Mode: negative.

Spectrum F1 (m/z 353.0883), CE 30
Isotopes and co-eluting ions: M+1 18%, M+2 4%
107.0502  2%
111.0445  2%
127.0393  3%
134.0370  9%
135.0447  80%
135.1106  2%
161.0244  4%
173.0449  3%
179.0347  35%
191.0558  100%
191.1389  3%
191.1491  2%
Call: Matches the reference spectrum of Chlorogenic Acid. Formula C16H18O9, ion [M-H]-, structure C(=O)(O)C1(O)CC(O)C(O)C(OC(=O)C=Cc2ccc(O)c(O)c2)C1. Belongs to Organic oxygen compounds > Organooxygen compounds. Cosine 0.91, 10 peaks. Retention 1.5 min.

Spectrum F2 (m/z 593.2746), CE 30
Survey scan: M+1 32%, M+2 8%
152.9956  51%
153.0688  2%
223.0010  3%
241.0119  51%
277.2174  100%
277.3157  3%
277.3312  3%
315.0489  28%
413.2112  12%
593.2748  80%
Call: Fragments: 413.2112 C21H34O6P-, 277.2174 C18H29O2-, 241.0119 C6H10O8P-, 152.9956 C3H6O5P-. [M-H]- of LPI 18:3, C27H47O12P (rule-based lipid annotation). Retention 7.0 min.

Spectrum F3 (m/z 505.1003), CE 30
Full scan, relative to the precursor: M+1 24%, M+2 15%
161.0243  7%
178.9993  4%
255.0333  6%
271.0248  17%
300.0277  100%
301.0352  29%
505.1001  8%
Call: Putatively Quercetin-3-O-glucosyl-6''-acetate (C23H22O13, [M-H]-): c12cc(O)cc(O)c1c(=O)c(OC1OC(COC(C)=O)C(O)C(O)C1O)c(-c1ccc(O)c(O)c1)o2 A positional isomer or stereoisomer could give the same spectrum. Belongs to Flavonoids. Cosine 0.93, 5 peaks. Retention 3.9 min.

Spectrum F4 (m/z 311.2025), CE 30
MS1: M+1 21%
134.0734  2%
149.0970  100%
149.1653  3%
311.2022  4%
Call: Ion C21H27O2-, likely [M-H]- of C21H28O2; structure open. Class: Benzene and substituted derivatives. Confidence 1.00. Retention 6.4 min.
Structure candidates for C21H28O2 [M-H]-, most likely first: 2-[(3,5-diethyl-2-hydroxyphenyl)methyl]-4,6-diethylphenol, CCc1cc(CC)c(O)c(Cc2cc(CC)cc(CC)c2O)c1 0.13; 4-tert-butyl-2-[(5-tert-butyl-2-hydroxyphenyl)methyl]phenol, CC(C)(C)c1ccc(O)c(Cc2cc(C(C)(C)C)ccc2O)c1 0.06; Cc1ccc(C(C)C)c(O)c1Cc1c(C)ccc(C(C)C)c1O 0.05; other 0.76

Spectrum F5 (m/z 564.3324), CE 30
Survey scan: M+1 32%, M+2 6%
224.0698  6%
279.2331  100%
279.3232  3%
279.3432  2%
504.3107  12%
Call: Fragment formulas: 504.3107 C25H47NO7P-, 279.2331 C18H31O2-, 224.0698 C7H15NO5P-. LPC 18:2, C26H50NO7P, [M+HCOO]-; lysophosphatidylcholine by its class-specific fragments. Retention 7.0 min.

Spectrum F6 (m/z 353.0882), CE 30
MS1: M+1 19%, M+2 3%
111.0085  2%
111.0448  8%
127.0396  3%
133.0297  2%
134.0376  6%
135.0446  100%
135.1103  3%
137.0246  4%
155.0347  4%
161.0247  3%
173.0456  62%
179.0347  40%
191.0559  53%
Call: Assigned ions: 191.0559 C7H11O6-, 173.0456 C7H9O5-, 135.0446 C8H7O2-. The ion is C16H17O9-. Class: Organooxygen compounds. Confidence 1.00. Retention 2.2 min.

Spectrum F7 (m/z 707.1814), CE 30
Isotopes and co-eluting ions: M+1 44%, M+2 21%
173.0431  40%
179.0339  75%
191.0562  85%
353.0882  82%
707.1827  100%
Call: The ion is C32H35O18-. Class: Organooxygen compounds. Confidence 0.99. Retention 2.3 min.

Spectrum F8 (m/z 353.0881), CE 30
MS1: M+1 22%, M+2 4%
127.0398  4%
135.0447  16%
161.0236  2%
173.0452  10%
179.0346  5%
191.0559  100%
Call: Putatively Chlorogenic Acid (C16H18O9, [M-H]-): Oc1ccc(C=CC(=O)OC2CC(O)(C(=O)O)CC(O)C2O)cc1O. Class: Organooxygen compounds. Retention 3.1 min.

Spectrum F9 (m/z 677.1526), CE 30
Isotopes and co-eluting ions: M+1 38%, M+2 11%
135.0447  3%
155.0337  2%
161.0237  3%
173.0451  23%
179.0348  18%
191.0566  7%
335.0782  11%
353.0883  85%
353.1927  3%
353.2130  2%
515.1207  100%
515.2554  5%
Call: Fragments: 515.1207 C25H23O12-, 353.0883 C16H17O9-, 179.0348 C9H7O4-, 173.0451 C7H9O5-. [M-H]- of 3,4,5-tricaffeoylquinic acid (C34H30O15); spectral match. O=C(C=Cc1ccc(O)c(O)c1)OC1CC(O)(C(=O)O)CC(OC(=O)C=Cc2ccc(O)c(O)c2)C1OC(=O)C=Cc1ccc(O)c(O)c1. Class: Organooxygen compounds. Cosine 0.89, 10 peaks. Retention 4.0 min.

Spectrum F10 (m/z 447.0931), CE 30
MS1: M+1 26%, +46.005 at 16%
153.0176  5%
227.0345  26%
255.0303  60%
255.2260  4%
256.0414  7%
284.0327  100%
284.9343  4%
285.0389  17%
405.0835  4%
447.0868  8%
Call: [M-H]-, C21H20O11, O=c1c(OC2OC(CO)C(O)C(O)C2O)c(-c2ccc(O)cc2)oc2cc(O)cc(O)c12, Kaempferol-3-O-glucoside [level 2] A positional isomer or stereoisomer could give the same spectrum. Class: Phenylpropanoids and polyketides / Flavonoids. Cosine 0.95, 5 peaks. Retention 3.9 min.

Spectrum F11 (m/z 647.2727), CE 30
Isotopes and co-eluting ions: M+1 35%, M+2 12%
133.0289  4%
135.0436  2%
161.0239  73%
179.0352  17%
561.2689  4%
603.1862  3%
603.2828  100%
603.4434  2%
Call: Fragments: 603.2828 C32H43O11-, 561.2689 C30H41O10-, 179.0352 C9H7O4-, 161.0239 C9H5O3-, 133.0289 C8H5O2-. Ion C33H43O13-, likely [M-H]- of C33H44O13; structure open. Confidence 0.97. Retention 5.1 min.

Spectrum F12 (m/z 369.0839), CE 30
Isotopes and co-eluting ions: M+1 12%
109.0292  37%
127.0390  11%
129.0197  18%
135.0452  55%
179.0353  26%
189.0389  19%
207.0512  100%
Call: Fragments: 207.0512 C7H11O7-, 179.0353 C9H7O4-, 135.0452 C8H7O2-, 129.0197 C5H5O4-, 127.0390 C6H7O3-, 109.0292 C6H5O2-. Ion C16H17O10-, likely [M-H]- of C16H18O10; structure open. Confidence 0.95. Retention 1.3 min.
Structure candidates for C16H18O10 [M-H]-, most likely first: O=C(C=Cc1ccc(O)c(O)c1)OC1CC(O)(C(=O)O)C(O)C(O)C1O 0.13; O=C(C=Cc1ccc(O)c(O)c1)OC1C(O)C(O)CC(O)(C(=O)O)C1O (in silico) 0.06; other 0.81

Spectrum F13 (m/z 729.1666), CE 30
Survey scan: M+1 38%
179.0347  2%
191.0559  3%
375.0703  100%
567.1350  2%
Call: The ion is C32H34NaO18-. Another ion of the same compound would help confirm this. Confidence 0.98. Retention 3.2 min.

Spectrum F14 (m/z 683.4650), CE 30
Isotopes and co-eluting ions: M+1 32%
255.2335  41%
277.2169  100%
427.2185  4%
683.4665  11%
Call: Ion C38H68O8P-, likely [M-H]- of C38H69O8P; structure open. Class: Glycerophospholipids. Confidence 0.98. Retention 7.1 min.
Structure candidates for C38H69O8P [M-H]-, most likely first: CCCCCC=CCC=CCC=CCCCCC(=O)OC(COC(=O)CCCCCCCCCCCCCCC)COP(=O)(O)OC (in silico) 0.10; CCC=CCC=CCC=CCCCCCCCC(=O)OCC(COP(=O)(O)OC)OC(=O)CCCCCCCCCCCCCCC (in silico) 0.07; other 0.83

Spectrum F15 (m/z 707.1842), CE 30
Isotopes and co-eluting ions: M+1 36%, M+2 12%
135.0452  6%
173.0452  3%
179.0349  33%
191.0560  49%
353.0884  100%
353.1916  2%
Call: Main product ions: 353.0884 C16H17O9-, 191.0560 C7H11O6-. The ion is C32H35O18-. Confidence 1.00. Retention 1.5 min.

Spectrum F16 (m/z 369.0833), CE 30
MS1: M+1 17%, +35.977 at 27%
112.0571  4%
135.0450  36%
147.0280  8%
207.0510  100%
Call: Assigned ions: 207.0510 C7H11O7-, 135.0450 C8H7O2-. Ion C16H17O10-, likely [M-H]- of C16H18O10; structure open. Confidence 0.95. Retention 0.8 min.
Structure candidates for C16H18O10 [M-H]-, most likely first: O=C(C=Cc1ccc(O)c(O)c1)OC1CC(O)(C(=O)O)C(O)C(O)C1O 0.16; O=C(C=Cc1ccc(O)c(O)c1)OC1C(O)C(O)CC(O)(C(=O)O)C1O (in silico) 0.05; other 0.79

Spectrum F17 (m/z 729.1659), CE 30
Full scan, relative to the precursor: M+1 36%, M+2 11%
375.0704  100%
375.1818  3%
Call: The ion is C32H34NaO18-. Another ion of the same compound would help confirm this. Confidence 0.98. Retention 1.5 min.

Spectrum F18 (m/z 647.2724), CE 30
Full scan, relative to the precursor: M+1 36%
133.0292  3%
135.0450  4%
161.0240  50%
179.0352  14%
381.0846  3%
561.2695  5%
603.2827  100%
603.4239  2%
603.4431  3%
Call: Main product ions: 603.2827 C32H43O11-, 561.2695 C30H41O10-, 179.0352 C9H7O4-, 161.0240 C9H5O3-. Ion C33H43O13-, likely [M-H]- of C33H44O13; structure open. Confidence 0.97. Retention 4.8 min.

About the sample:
Species: Ipomoea batatas
Acquired on: Shimadzu LCMS-9030
Study design: Leaf metabolite profiles of four sweet potato cultivars grown in a randomized block trial in South Africa were compared by untargeted LC-MS. The aim was to find biochemical differences between cultivars.
This injection: material: leaves; extract: 80% methanol; method: reversed-phase C18, negative mode, Shimadzu LCMS-9030 qTOF; strain: Bellevue; number: 2
Study: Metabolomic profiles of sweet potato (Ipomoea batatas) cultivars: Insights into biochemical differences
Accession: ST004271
